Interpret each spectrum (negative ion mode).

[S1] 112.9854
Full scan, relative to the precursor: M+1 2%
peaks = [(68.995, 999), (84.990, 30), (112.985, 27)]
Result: Ion formula C2F3O2-; adduct and structure open. Class: Carboxylic acids and derivatives. Possibly formed in the source. Retention 7.6 min. Collision energy 35.
Peak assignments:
- 68.995 = CF3- (CO2 lost)
- 112.985 = precursor

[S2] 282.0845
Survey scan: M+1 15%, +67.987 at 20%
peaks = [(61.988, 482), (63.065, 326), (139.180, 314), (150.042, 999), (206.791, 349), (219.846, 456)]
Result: Ion formula C10H12N5O5-; adduct and structure open. Class: Purine nucleosides. Retention 4.0 min. Collision energy 35.
Peak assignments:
- 150.042 = C5H4N5O-

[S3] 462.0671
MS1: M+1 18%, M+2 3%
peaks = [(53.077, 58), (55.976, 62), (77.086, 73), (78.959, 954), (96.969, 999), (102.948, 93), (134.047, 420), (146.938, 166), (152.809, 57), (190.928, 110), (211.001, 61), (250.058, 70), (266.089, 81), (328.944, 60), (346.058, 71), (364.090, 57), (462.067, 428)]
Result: C14H18N5O11P, seen as [M-H]-; assigned to N(6)-(1,2-dicarboxyethyl)-AMP, O=C(O)CC(Nc1ncnc2c1ncn2C1OC(COP(=O)(O)O)C(O)C1O)C(=O)O. Retention 4.3 min. Collision energy 35.
Peak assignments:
- 78.959 = O3P- metaphosphate
- 96.969 = H2O4P- dihydrogen phosphate
- 134.047 = C5H4N5- deprotonated adenine
- 211.001 = C5H8O7P- (*C1OC(COP(=O)(O)O)C(O)C1O)
- 250.058 = C9H8N5O4- (*n1cnc2c(NC(CC(=O)O)C(=O)O)ncnc21)
- 266.089 = C10H12N5O4-
- 364.090 = C14H14N5O7- (*CC1OC(n2cnc3c(NC(CC(=O)O)C(=O)O)ncnc32)C(O)C1O)
- 462.067 = precursor
Structure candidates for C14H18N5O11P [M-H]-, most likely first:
- N(6)-(1,2-dicarboxyethyl)-AMP, O=C(O)CC(Nc1ncnc2c1ncn2C1OC(COP(=O)(O)O)C(O)C1O)C(=O)O: 0.91
- none of these: 0.09

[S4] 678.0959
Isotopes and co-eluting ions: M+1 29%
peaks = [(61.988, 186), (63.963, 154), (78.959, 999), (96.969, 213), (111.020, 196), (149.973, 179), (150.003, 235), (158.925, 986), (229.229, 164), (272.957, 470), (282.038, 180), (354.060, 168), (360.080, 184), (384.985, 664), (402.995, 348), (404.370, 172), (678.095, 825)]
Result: Ion formula C20H30N3O19P2-; adduct and structure open. Class: Pyrimidine nucleotides. Retention 3.8 min. Collision energy 35.
Peak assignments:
- 78.959 = O3P-
- 96.969 = H2O4P-
- 111.020 = C4H3N2O2-
- 272.957 = C5H7O9P2-
- 282.038 = C8H13NO8P-
- 360.080 = C9H19N3O10P-
- 678.095 = precursor

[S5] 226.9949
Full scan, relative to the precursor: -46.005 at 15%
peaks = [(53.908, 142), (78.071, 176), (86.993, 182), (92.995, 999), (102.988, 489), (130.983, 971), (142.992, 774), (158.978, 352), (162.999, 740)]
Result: Ion formula C5H2F7O2-; adduct and structure open. Retention 6.9 min. Collision energy 35.
Peak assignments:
- 92.995 = C3F3-
- 142.992 = C4F5- (CH2F2O2 lost)
- 162.999 = C4HF6- (CHFO2 lost)

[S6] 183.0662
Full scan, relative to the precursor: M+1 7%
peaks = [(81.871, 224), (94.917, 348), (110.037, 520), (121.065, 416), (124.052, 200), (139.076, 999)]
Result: Likely formula C9H12O4 ([M-H]-, ion C9H11O4-). Retention 5.9 min. Collision energy 35.
Peak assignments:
- 110.037 = C6H6O2-•
- 121.065 = C8H9O- (CH2O3 lost)
- 124.052 = C7H8O2-•
- 139.076 = C8H11O2- (CO2 lost)

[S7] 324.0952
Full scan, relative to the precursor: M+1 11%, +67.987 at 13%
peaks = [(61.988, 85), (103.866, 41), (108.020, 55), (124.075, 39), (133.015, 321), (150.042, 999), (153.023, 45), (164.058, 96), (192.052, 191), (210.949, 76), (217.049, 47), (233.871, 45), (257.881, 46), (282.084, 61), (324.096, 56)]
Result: Ion formula C12H14N5O6-; adduct and structure open. Class: Purine nucleosides. Retention 5.2 min. Collision energy 35.
Peak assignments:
- 108.020 = C4H2N3O-
- 150.042 = C5H4N5O-
- 164.058 = C6H6N5O-
- 192.052 = C7H6N5O2-
- 282.084 = C10H12N5O5- (C2H2O lost)
- 324.096 = precursor

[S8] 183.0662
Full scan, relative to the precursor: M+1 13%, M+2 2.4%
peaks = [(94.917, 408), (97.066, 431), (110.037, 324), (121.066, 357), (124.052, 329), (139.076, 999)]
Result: Likely formula C9H12O4 ([M-H]-, ion C9H11O4-). Retention 6.0 min. Collision energy 35.
Peak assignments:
- 97.066 = C6H9O- (C3H2O3 lost)
- 110.037 = C6H6O2-•
- 121.066 = C8H9O- (CH2O3 lost)
- 124.052 = C7H8O2-•
- 139.076 = C8H11O2- (CO2 lost)

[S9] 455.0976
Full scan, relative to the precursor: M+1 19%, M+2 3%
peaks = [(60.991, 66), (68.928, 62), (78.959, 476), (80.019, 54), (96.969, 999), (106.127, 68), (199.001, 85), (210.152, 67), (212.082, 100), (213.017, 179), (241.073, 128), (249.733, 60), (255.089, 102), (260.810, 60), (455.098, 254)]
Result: Putatively flavin mononucleotide (C17H21N4O9P, [M-H]-): Cc1cc2nc3c(=O)[nH]c(=O)nc-3n(CC(O)C(O)C(O)COP(=O)(O)O)c2cc1C. Retention 6.7 min. Collision energy 35.
Peak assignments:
- 78.959 = O3P- metaphosphate
- 96.969 = H2O4P- dihydrogen phosphate
- 199.001 = C4H8O7P- (*C(O)C(O)C(O)COP(=O)(O)O)
- 212.082 = C12H10N3O-
- 213.017 = C5H10O7P- (*CC(O)C(O)C(O)COP(=O)(O)O)
- 241.073 = C12H9N4O2- (*n1c2nc(=O)[nH]c(=O)c-2nc2cc(C)c(C)cc21)
- 455.098 = precursor

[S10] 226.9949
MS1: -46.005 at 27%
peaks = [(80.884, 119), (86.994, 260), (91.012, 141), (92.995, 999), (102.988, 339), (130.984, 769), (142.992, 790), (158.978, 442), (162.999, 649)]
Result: Ion formula C5H2F7O2-; adduct and structure open. Retention 7.2 min. Collision energy 35.
Peak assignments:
- 92.995 = C3F3-
- 142.992 = C4F5- (CH2F2O2 lost)
- 162.999 = C4HF6- (CHFO2 lost)

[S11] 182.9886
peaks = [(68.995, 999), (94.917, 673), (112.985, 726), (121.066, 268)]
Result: Ion formula C3HF6O2-; adduct and structure open. Retention 7.6 min. Collision energy 35.
Peak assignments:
- 68.995 = CF3-
- 112.985 = C2F3O2- (CHF3 lost)

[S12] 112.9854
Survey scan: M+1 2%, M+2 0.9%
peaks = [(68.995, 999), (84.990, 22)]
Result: Ion formula C2F3O2-; adduct and structure open. Class: Carboxylic acids and derivatives. Possibly formed in the source. Retention 7.7 min. Collision energy 35.
Peak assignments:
- 68.995 = CF3- (CO2 lost)

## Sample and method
Source: Vibrio cholerae
Acquired on: Thermo Fusion Orbitrap
Study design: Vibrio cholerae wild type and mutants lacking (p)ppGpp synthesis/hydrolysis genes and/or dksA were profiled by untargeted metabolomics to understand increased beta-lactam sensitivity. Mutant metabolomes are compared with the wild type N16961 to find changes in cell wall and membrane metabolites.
Run details: material: bacterial cells; genotype: wild type; method: rp neg; strain: N16961 background; sample source: Bacterial origin
Data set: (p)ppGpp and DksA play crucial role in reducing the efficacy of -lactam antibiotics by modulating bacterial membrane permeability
